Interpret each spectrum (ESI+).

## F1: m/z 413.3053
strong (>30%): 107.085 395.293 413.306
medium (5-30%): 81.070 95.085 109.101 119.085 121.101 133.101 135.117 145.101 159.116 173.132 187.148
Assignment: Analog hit: 9-acetyl-17-hydroxy-10,14-dimethyl-20-oxahexacyclo[11.9.0.0<2,10>.0<4,9>.0<14, 19>.0<19,21>]docosane | CC(=O)C12CCCCC1CC1C3CC4OC45CC(O)CCC5(C)C3CCC12C | [M+H-H2O]+ | delta +44.0262 | +C2H4O. Ion formula C27H41O3+. The scaffold is a hypothesis. Retention time: 4.4 min.
Fragment ions: 81.070 C6H9+ | 95.085 C7H11+ | 107.085 C8H11+ | 109.101 C8H13+ | 119.085 C9H11+ | 145.101 C11H13+ | 159.116 C12H15+ | 173.132 C13H17+ | 187.148 C14H19+ | 395.293 C27H39O2+ (loss of H2O) | 413.306 C27H41O3+ precursor

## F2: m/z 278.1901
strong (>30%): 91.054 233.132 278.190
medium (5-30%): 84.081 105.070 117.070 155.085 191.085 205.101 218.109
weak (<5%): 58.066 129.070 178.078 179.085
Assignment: [M+H]+, C20H23N, CN(C)CCC=C1c2ccccc2CCc2ccccc21, Amitriptyline [level 2]. (Benzenoids / Dibenzocycloheptenes). Retention time: 4.4 min.
Fragment ions: 58.066 C3H8N+ dimethyliminium | 84.081 C5H10N+ (loss of C15H14) | 91.054 C7H7+ benzyl/tropylium | 105.070 C8H9+ (loss of C12H15N) | 117.070 C9H9+ (loss of C11H15N) | 129.070 C10H9+ (loss of C10H15N) | 155.085 C12H11+ (loss of C8H13N) | 179.085 C14H11+ (loss of C6H13N) | 191.085 C15H11+ (loss of C5H13N) | 205.101 C16H13+ (loss of C4H11N) | 218.109 C17H14+• | 233.132 C18H17+ (loss of C2H7N) | 278.190 C20H24N+ precursor

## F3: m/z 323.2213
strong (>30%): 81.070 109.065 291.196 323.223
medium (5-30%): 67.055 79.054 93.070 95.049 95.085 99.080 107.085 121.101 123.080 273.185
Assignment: Ion formula C19H31O4+; adduct and structure open. (p = 1.00). Retention time: 4.3 min.
Fragment ions: 67.055 C5H7+ | 79.054 C6H7+ | 81.070 C6H9+ | 93.070 C7H9+ | 95.049 C6H7O+ | 95.085 C7H11+ | 99.080 C6H11O+ | 107.085 C8H11+ | 109.065 C7H9O+ | 123.080 C8H11O+ | 273.185 C18H25O2+ (loss of CH6O2) | 291.196 C18H27O3+ (loss of CH4O) | 323.223 C19H31O4+ precursor

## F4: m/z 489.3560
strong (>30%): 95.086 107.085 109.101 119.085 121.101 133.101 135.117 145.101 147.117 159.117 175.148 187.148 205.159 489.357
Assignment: Ion formula C30H49O5+; adduct and structure open. Class: Prenol lipids. (p = 1.00). Retention time: 4.4 min.
Fragment ions: 95.086 C7H11+ | 107.085 C8H11+ | 109.101 C8H13+ | 119.085 C9H11+ | 145.101 C11H13+ | 159.117 C12H15+ | 175.148 C13H19+ | 187.148 C14H19+ | 205.159 C14H21O+ | 489.357 C30H49O5+ precursor

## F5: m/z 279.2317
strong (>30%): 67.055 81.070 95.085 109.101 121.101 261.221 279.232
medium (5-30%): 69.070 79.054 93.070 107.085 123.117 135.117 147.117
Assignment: Ion formula C18H31O2+; adduct and structure open. Class: Fatty Acyls. (p = 1.00). Retention time: 4.4 min.
Fragment ions: 67.055 C5H7+ | 69.070 C5H9+ | 79.054 C6H7+ | 81.070 C6H9+ (loss of C12H22O2) | 93.070 C7H9+ (loss of C11H22O2) | 95.085 C7H11+ (loss of C11H20O2) | 107.085 C8H11+ (loss of C10H20O2) | 109.101 C8H13+ (loss of C10H18O2) | 261.221 C18H29O+ (loss of H2O) | 279.232 C18H31O2+ precursor

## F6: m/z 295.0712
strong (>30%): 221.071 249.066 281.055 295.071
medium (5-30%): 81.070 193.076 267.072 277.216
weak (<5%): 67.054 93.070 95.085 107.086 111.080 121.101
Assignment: Ion formula C16H11N2O4+; adduct and structure open. (p = 0.99). Retention time: 4.4 min.
Fragment ions: 193.076 C13H9N2+ (loss of C3H2O4) | 221.071 C14H9N2O+ (loss of C2H2O3) | 249.066 C15H9N2O2+ (loss of CH2O2) | 281.055 C15H9N2O4+ (loss of CH2) | 295.071 C16H11N2O4+ precursor

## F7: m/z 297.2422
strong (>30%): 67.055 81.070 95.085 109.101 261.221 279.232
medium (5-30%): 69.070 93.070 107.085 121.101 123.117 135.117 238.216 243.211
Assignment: Ion formula C18H33O3+; adduct and structure open. (p = 1.00). Retention time: 4.4 min.
Fragment ions: 67.055 C5H7+ | 69.070 C5H9+ | 81.070 C6H9+ | 93.070 C7H9+ | 95.085 C7H11+ | 107.085 C8H11+ (loss of C10H22O3) | 109.101 C8H13+ (loss of C10H20O3) | 243.211 C18H27+ (loss of 3 H2O) | 261.221 C18H29O+ (loss of 2 H2O) | 279.232 C18H31O2+ (loss of H2O)

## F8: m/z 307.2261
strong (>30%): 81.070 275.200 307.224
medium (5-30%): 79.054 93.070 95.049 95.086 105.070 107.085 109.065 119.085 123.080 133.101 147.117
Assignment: Unassigned. Retention time: 4.4 min.

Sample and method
Source given for the study: environmental samples
Acquired on: Q Exactive
Study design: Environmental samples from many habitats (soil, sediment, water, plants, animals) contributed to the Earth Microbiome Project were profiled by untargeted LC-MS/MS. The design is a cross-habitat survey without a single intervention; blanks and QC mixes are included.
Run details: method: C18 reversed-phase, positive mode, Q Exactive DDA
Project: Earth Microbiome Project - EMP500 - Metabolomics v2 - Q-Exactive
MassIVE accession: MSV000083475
